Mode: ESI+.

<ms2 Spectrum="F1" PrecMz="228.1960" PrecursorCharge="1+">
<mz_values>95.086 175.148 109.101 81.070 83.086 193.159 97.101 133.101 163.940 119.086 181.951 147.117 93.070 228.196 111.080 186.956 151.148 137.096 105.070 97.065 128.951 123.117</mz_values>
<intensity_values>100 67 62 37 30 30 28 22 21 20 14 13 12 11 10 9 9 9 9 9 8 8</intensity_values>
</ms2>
The ion is C13H26NO2+. Class: Fatty Acyls. Confidence 1.00. It comes off at 483 s.

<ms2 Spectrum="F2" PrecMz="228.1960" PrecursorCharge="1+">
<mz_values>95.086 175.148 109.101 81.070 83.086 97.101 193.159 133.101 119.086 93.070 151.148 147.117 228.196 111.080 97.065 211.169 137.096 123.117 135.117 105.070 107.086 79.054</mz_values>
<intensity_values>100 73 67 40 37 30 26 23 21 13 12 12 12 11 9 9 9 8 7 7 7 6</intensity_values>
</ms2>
The ion is C13H26NO2+. Confidence 1.00. It comes off at 489 s.

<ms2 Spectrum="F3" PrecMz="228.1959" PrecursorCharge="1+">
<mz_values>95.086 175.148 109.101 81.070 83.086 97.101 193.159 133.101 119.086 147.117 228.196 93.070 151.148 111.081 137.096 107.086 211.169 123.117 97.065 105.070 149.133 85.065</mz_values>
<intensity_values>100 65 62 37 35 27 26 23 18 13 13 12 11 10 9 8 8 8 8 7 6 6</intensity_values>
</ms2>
The ion is C13H26NO2+. Class: Fatty Acyls. Confidence 1.00. It comes off at 494 s.

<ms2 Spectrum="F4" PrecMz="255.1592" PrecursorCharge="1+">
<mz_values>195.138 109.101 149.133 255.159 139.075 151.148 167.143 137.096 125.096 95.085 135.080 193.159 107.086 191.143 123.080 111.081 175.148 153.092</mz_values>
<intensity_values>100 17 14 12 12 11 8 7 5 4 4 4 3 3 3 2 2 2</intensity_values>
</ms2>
Peaks explained: 195.138 C12H19O2+, 167.143 C11H19O+, 151.148 C11H19+, 149.133 C11H17+, 139.075 C8H11O2+, 109.101 C8H13+. The ion is C14H23O4+. Confidence 0.99. It comes off at 512 s.

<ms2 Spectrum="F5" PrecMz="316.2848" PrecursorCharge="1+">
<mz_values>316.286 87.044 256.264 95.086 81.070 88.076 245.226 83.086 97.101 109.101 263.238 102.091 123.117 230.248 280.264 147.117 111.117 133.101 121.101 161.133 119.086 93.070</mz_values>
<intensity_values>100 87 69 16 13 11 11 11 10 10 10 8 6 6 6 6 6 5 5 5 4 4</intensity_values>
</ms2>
The ion is C18H38NO3+. Confidence 1.00. It comes off at 563 s.

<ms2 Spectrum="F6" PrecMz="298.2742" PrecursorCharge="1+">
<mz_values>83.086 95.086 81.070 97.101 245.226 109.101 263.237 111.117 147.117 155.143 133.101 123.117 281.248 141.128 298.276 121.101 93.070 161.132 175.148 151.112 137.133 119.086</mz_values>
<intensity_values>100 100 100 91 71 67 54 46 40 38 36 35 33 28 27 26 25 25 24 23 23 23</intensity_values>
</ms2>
Peaks explained: 97.101 C7H13+, 95.086 C7H11+, 83.086 C6H11+, 81.070 C6H9+. The ion is C18H36NO2+. Class: Fatty Acyls. Confidence 1.00. It comes off at 564 s.

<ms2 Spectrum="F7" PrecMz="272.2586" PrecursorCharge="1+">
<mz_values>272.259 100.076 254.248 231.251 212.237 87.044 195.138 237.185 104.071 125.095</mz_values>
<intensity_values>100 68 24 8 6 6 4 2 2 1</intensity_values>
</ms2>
Likely formula C16H33NO2 ([M+H]+, ion C16H34NO2+). Confidence 0.93. It comes off at 566 s.
Candidates for C16H33NO2 [M+H]+, with the chance of each: 4-dodecyl-4-oxidomorpholin-4-ium, CCCCCCCCCCCC[N+]1([O-])CCOCC1 (0.23); not listed (0.77)

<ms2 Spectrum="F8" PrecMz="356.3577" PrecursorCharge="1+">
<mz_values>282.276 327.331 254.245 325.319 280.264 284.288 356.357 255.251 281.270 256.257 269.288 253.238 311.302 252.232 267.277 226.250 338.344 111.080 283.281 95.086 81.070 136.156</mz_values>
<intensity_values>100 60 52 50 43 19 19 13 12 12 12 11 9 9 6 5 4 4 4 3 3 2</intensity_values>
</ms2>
Unassigned. It comes off at 584 s.

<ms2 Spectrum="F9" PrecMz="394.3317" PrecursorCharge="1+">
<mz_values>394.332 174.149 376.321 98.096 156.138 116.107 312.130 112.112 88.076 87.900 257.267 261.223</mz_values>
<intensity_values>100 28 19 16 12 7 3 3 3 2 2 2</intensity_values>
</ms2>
Main product ions: 376.321 C24H42NO2+, 174.149 C9H20NO2+, 156.138 C9H18NO+, 116.107 C6H14NO+, 112.112 C7H14N+, 98.096 C6H12N+. Likely formula C24H43NO3 ([M+H]+, ion C24H44NO3+). Confidence 0.89. It comes off at 595 s.

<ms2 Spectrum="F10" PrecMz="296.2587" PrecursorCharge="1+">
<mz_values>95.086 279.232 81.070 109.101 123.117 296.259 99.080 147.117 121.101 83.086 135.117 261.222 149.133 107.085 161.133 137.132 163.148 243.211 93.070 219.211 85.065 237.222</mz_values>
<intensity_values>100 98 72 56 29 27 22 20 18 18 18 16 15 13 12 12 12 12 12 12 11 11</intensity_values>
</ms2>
The ion is C18H34NO2+. Confidence 1.00. It comes off at 610 s.

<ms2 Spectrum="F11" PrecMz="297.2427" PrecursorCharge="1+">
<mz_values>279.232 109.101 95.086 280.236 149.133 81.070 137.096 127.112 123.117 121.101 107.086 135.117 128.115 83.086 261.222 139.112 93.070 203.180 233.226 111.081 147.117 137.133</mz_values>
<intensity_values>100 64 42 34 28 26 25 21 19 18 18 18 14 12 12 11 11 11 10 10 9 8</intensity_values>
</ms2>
The ion is C18H33O3+. Confidence 1.00. It comes off at 614 s.

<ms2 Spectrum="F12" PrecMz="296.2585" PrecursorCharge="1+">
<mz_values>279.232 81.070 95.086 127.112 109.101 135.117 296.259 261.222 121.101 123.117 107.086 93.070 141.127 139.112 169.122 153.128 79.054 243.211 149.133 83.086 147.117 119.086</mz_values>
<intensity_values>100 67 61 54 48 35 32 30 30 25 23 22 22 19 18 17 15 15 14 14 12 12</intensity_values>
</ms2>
The ion is C18H34NO2+. Class: Fatty Acyls. Confidence 1.00. It comes off at 616 s.

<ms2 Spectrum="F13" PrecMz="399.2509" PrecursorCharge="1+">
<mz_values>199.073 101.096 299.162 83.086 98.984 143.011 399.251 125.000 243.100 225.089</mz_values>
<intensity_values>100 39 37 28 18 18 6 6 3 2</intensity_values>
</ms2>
Assigned ions: 299.162 C12H28O6P+, 199.073 C6H16O5P+, 101.096 C6H13O+, 83.086 C6H11+. [M+H]+, C18H39O7P, CCCCOCCOP(=O)(OCCOCCCC)OCCOCCCC, Tri(butoxyethyl)phosphate [level 2]. It comes off at 627 s.

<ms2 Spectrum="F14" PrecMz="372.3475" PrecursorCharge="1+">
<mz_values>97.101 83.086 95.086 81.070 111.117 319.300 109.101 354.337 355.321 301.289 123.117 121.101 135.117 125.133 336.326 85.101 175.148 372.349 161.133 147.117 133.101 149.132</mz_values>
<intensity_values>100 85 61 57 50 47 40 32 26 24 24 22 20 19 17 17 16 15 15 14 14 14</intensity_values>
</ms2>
The ion is C22H46NO3+. Confidence 1.00. It comes off at 632 s.

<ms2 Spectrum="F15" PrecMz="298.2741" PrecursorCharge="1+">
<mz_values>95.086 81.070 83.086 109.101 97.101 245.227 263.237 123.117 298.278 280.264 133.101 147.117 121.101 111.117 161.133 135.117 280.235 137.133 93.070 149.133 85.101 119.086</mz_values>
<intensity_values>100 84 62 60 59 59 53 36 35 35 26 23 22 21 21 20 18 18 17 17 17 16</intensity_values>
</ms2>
The ion is C18H36NO2+. Class: Fatty Acyls. Confidence 1.00. It comes off at 636 s.

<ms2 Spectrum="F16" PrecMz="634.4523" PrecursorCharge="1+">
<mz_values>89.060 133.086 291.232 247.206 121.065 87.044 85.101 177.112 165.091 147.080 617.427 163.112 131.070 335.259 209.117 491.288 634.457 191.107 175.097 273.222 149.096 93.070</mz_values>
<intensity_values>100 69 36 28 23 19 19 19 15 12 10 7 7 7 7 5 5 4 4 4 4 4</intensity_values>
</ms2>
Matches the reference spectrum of Nonoxynol-9. Formula C33H60O10, ion [M+NH4]+, structure CCCCCCCCCc1ccc(OCCOCCOCCOCCOCCOCCOCCOCCOCCO)cc1. Belongs to Phenol ethers. It comes off at 637 s.

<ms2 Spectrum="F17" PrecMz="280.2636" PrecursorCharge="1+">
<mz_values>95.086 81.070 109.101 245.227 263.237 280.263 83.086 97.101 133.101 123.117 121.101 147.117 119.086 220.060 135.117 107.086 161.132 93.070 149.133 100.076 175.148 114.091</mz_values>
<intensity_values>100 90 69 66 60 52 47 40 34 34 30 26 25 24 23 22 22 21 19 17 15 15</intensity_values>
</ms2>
Main product ions: 95.086 C7H11+, 81.070 C6H9+. The ion is C18H34NO+. Class: Fatty Acyls. Confidence 0.99. It comes off at 653 s.

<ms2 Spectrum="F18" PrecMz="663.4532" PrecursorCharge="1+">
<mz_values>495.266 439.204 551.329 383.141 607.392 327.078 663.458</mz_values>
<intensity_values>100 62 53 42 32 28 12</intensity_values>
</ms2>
Fragments: 551.329 C34H48O4P+, 495.266 C30H40O4P+, 439.204 C26H32O4P+, 383.141 C22H24O4P+. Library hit: Tris(2,4-di-tert-butylphenyl)phosphate; C42H63O4P; [M+H]+; c1cc(C(C)(C)C)cc(C(C)(C)C)c1OP(=O)(Oc1ccc(C(C)(C)C)cc1C(C)(C)C)Oc1ccc(C(C)(C)C)cc1C(C)(C)C. Belongs to Organic acids and derivatives > Organic phosphoric acids and derivatives. It comes off at 654 s.

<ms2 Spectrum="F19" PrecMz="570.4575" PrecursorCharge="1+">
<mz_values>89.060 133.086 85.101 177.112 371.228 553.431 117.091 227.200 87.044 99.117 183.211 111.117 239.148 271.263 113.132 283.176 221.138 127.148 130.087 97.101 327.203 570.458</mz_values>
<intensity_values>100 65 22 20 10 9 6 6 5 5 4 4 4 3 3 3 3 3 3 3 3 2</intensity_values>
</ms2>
Fragments: 177.112 C8H17O4+, 133.086 C6H13O3+, 89.060 C4H9O2+, 85.101 C6H13+. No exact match. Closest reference: Polidocanol, CCCCCCCCCCCCOCCOCCOCCOCCOCCOCCOCCOCCOCCO ([M+NH4]+ 600.4681), shifted by -30.0106 (-CH2O). Formula C29H60O9, [M+NH4]+. Treat the relationship as a lead only. It comes off at 658 s.

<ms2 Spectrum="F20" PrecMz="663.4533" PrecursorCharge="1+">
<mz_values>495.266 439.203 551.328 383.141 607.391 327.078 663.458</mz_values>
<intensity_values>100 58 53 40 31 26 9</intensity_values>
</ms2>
[M+H]+, C42H63O4P, CC(C)(C)c1ccc(OP(=O)(Oc2ccc(C(C)(C)C)cc2C(C)(C)C)Oc2ccc(C(C)(C)C)cc2C(C)(C)C)c(C(C)(C)C)c1, Tris(2,4-di-tert-butylphenyl)phosphate [level 2]. (Organic phosphoric acids and derivatives). It comes off at 660 s.

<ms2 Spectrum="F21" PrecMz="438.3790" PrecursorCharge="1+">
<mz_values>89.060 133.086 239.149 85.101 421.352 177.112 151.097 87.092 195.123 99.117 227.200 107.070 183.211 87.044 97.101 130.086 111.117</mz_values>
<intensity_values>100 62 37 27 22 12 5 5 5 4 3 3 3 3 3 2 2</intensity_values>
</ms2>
Fragments: 239.149 C10H23O6+, 85.101 C6H13+. Likely formula C23H48O6 ([M+NH4]+, ion C23H52NO6+). Class: Organooxygen compounds. Confidence 0.99. It comes off at 661 s.
Candidates for C23H48O6 [M+NH4]+, with the chance of each: 2-[2-[2-[2-(2-tridecoxyethoxy)ethoxy]ethoxy]ethoxy]ethanol, CCCCCCCCCCCCCOCCOCCOCCOCCOCCO (0.30); not listed (0.70)

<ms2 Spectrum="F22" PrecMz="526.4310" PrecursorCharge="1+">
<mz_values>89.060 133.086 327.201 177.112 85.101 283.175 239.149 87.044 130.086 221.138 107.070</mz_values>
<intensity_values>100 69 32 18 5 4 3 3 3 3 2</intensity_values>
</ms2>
Fragment formulas: 327.201 C14H31O8+, 283.175 C12H27O7+, 85.101 C6H13+. Likely formula C27H56O8 ([M+NH4]+, ion C27H60NO8+). Class: Organooxygen compounds. Confidence 0.99. It comes off at 662 s.
Candidates for C27H56O8 [M+NH4]+, with the chance of each: CCCCCCCCCCCCCOCCOCCOCCOCCOCCOCCOCCO (0.19); CCCCCCCCCCCC(C)OCCOCCOCCOCCOCCOCCOCCO (in silico) (0.10); not listed (0.71)

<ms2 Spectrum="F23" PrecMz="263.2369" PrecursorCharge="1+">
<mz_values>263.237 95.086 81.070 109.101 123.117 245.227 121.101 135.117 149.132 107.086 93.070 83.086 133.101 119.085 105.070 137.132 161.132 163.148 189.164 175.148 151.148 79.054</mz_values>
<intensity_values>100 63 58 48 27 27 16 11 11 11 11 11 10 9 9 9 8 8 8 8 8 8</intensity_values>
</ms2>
The ion is C18H31O+. Class: Fatty Acyls. Confidence 0.99. It comes off at 664 s.

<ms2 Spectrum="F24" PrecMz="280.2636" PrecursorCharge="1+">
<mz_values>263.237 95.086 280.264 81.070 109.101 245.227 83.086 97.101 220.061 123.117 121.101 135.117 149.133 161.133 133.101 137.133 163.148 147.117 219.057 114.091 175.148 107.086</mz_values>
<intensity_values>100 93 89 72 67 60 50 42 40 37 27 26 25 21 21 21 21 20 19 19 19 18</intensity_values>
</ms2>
Peaks explained: 263.237 C18H31O+, 95.086 C7H11+. The ion is C18H34NO+. Class: Fatty Acyls. Confidence 0.99. It comes off at 666 s.

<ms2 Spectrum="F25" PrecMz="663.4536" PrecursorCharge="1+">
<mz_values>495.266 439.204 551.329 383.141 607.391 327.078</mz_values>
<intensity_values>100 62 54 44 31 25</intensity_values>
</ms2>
Main product ions: 551.329 C34H48O4P+, 495.266 C30H40O4P+, 439.204 C26H32O4P+. Putatively Tris(2,4-di-tert-butylphenyl)phosphate (C42H63O4P, [M+H]+): CC(C)(C)c1ccc(OP(=O)(Oc2ccc(C(C)(C)C)cc2C(C)(C)C)Oc2ccc(C(C)(C)C)cc2C(C)(C)C)c(C(C)(C)C)c1. It comes off at 672 s.

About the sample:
Source given for the study: environmental samples
Instrument: Q Exactive
Study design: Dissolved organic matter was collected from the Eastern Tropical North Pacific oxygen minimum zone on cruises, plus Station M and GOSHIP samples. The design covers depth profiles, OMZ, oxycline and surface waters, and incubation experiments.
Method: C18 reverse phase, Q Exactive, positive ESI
Extract: solid phase extraction (PPL), methanol
Material: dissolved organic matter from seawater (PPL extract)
Data set: Lab ETNP 2017 and 2018
Repository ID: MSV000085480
